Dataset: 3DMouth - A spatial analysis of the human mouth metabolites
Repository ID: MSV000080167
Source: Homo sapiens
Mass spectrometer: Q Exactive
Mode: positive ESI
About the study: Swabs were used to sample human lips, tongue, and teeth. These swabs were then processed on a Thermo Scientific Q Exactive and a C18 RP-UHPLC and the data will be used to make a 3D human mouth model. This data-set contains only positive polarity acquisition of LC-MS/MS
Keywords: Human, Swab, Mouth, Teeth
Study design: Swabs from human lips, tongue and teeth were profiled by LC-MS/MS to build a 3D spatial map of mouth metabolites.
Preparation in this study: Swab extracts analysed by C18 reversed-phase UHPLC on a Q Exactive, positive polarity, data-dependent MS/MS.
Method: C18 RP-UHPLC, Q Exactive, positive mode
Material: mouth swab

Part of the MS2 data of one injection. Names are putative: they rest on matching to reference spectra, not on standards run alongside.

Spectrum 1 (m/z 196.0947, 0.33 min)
# Major, 25-100%
196.0944 [C8H15NNaO3+ precursor]
# Moderate, 5-25%
100.0761 [C5H10NO+ (loss of C3H5NaO2)] 138.0526 [C5H9NNaO2+ (loss of C3H6O)] 152.1046 [C7H15NNaO+ (loss of CO2)] 153.0634
# Minor, 0-5%
114.0916 [C6H12NO+ (loss of C2H3NaO2)] 115.0995 138.0888 [C6H13NNaO+ (loss of C2H2O2)] 155.0789 172.9523 174.9477 181.0582 190.9629 192.9587
-> Ion formula C8H15NNaO3+; adduct and structure open. This ion alone may not settle the call.

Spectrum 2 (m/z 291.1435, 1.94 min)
# Major, 25-100%
83.0497 [C5H7O+] 101.0601 [C5H9O2+] 111.0443 [C6H7O2+] 129.0547 [C6H9O3+] 155.0701 173.0808 291.1436 [C13H23O7+ precursor]
# Moderate, 5-25%
102.0918 123.0805 [C8H11O+] 147.0652 [C6H11O4+] 185.0807 [C9H13O4+] 193.1384 202.1073 217.1067 [C10H17O5+ (loss of C3H6O2)]
-> Ion formula C13H23O7+; adduct and structure open.
Possible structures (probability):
  O=C(CCCCC(=O)OCC1CO1)OCCOCCO as [M+H]+ (in silico) (0.06)
  O=C(CCCCC(=O)OCC(O)CO)OCCOCCO as [M+H-H2O]+ (0.05)
  something else (0.89)

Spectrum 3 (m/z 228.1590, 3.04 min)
# Major, 25-100%
128.0707 [C6H10NO2+] 182.1539 [C11H20NO+ (loss of CH2O2)] 210.1488 [C12H20NO2+ (loss of H2O)]
# Moderate, 5-25%
83.0860 [C6H11+] 100.0761 [C5H10NO+] 111.0443 [C6H7O2+] 148.1120 [C10H14N+ (loss of C2H8O3)] 183.1578 211.1521 228.1579 [C12H22NO3+ precursor]
# Minor, 0-5%
82.0658 100.1124 129.0742 146.0964
-> Ion C12H22NO3+, likely [M+H]+ of C12H21NO3; structure open.
Possible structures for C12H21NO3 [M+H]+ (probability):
  6-(cyclohexylamino)-6-oxohexanoic acid, O=C(O)CCCCC(=O)NC1CCCCC1 (0.24)
  something else (0.76)

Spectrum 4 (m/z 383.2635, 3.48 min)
# Major, 25-100%
89.0602 [C4H9O2+] 103.0757 [C5H11O2+] 229.0726
# Moderate, 5-25%
87.0810 [C5H11O+] 117.0912 [C6H13O2+] 131.1067 [C7H15O2+] 133.0860 146.0412 147.1015 [C7H15O3+] 165.0490 174.0543 219.0764 220.0673 273.0639
-> Ion C18H39O8+, likely [M+H]+ of C18H38O8; structure open.
Possible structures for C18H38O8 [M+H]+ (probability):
  CCCOCCOCCOCCOCCOCCOCCOCCOC (0.51)
  COCCOCCOCCOCCOCCOCCOCCOC(C)C (0.13)
  something else (0.36)

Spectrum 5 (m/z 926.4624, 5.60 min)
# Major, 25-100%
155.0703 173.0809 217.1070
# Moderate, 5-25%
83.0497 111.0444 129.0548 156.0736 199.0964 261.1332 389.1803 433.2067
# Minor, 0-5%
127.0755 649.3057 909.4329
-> Unknown.

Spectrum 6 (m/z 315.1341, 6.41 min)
# Major, 25-100%
123.0806 [C8H11O+] 193.0607 [C9H9N2O3+]
# Moderate, 5-25%
124.0840 175.0502 [C9H7N2O2+]
# Minor, 0-5%
90.0920 95.0860 [C7H11+] 103.0758 108.0574 121.0761 147.0552 155.0702 176.0539 194.0644
-> Tentative composition C17H19N2O4+.

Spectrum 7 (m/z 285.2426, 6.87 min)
# Major, 25-100%
285.2423 [C17H33O3+ precursor]
# Moderate, 5-25%
81.0705 [C6H9+] 83.0861 [C6H11+] 85.1017 [C6H13+] 95.0860 [C7H11+] 97.1016 [C7H13+] 109.1015 [C8H13+] 111.1171 [C8H15+] 123.1170 [C9H15+] 211.2053 [C14H27O+ (loss of C3H6O2)] 229.2160 [C14H29O2+ (loss of C3H4O)]
# Minor, 0-5%
89.0602 103.0757 [C5H11O2+] 137.1341
-> Ion formula C17H33O3+; adduct and structure open.

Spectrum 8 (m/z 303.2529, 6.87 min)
# Major, 25-100%
81.0705 [C6H9+] 85.1017 [C6H13+] 95.0860 [C7H11+] 109.1015 [C8H13+] 123.1170 [C9H15+] 211.2055 [C14H27O+ (loss of C3H8O3)] 285.2422 [C17H33O3+ (loss of H2O)] 286.2455
# Moderate, 5-25%
83.0861 [C6H11+] 96.0893 97.1016 [C7H13+] 111.1171 [C8H15+] 137.1323 [C10H17+] 229.2162 [C14H29O2+ (loss of C3H6O2)]
-> [M+H]+ of C17H34O4. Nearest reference: MG 14:0; the fit is partial. The spectrum gives chain length, not branching or attachment site.

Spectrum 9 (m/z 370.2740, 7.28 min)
# Major, 25-100%
177.1274 [C12H17O+] 370.2739 [C24H36NO2+ precursor]
# Minor, 0-5%
96.0812 [C6H10N+] 98.0969 [C6H12N+] 123.0805 [C8H11O+] 161.0961 [C11H13O+] 176.1433 [C12H18N+] 178.1308 194.1540 [C12H20NO+] 199.1119 [C14H15O+] 216.1376 272.2005 [C18H26NO+ (loss of C6H10O)] 314.2114 [C20H28NO2+ (loss of C4H8)] 352.2628 [C24H34NO+ (loss of H2O)]
-> Ion formula C24H36NO2+; adduct and structure open.

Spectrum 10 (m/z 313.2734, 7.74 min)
# Major, 25-100%
95.0860 [C7H11+] 313.2733 [C19H37O3+ precursor]
# Moderate, 5-25%
81.0705 [C6H9+] 83.0861 [C6H11+] 85.1017 [C6H13+] 89.0602 97.1016 [C7H13+] 103.0757 [C5H11O2+] 109.1015 [C8H13+] 123.1170 [C9H15+] 257.2472 [C16H33O2+ (loss of C3H4O)]
# Minor, 0-5%
133.0860 239.2366 [C16H31O+ (loss of C3H6O2)] 268.3003
-> Ion formula C19H37O3+; adduct and structure open.

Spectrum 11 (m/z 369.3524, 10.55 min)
# Major, 25-100%
81.0705 [C6H9+] 95.0859 [C7H11+] 109.1016 [C8H13+] 135.1186 147.1169 [C11H15+] 161.1325 [C12H17+] 369.3513 [C27H45+ precursor]
# Moderate, 5-25%
83.0860 [C6H11+] 121.1014 [C9H13+] 123.1170 [C9H15+] 133.1017 149.1326 [C11H17+] 151.0868 175.1506
-> Ion formula C27H45+; adduct and structure open. Class: Steroids and steroid derivatives.

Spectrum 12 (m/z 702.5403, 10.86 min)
# Major, 25-100%
339.2890 [C21H39O3+] 340.2924 364.2605 [C18H39NO4P+]
# Moderate, 5-25%
81.0705 [C6H9+] 83.0861 [C6H11+] 93.0713 95.0870 97.1017 [C7H13+] 103.0757 [C5H11O2+] 109.1028 121.1014 [C9H13+] 135.1169 [C10H15+] 266.2838 [C18H36N+] 563.5390 [C37H71O3+]
-> Ion formula C39H77NO7P+; adduct and structure open. Class: Glycerophospholipids.
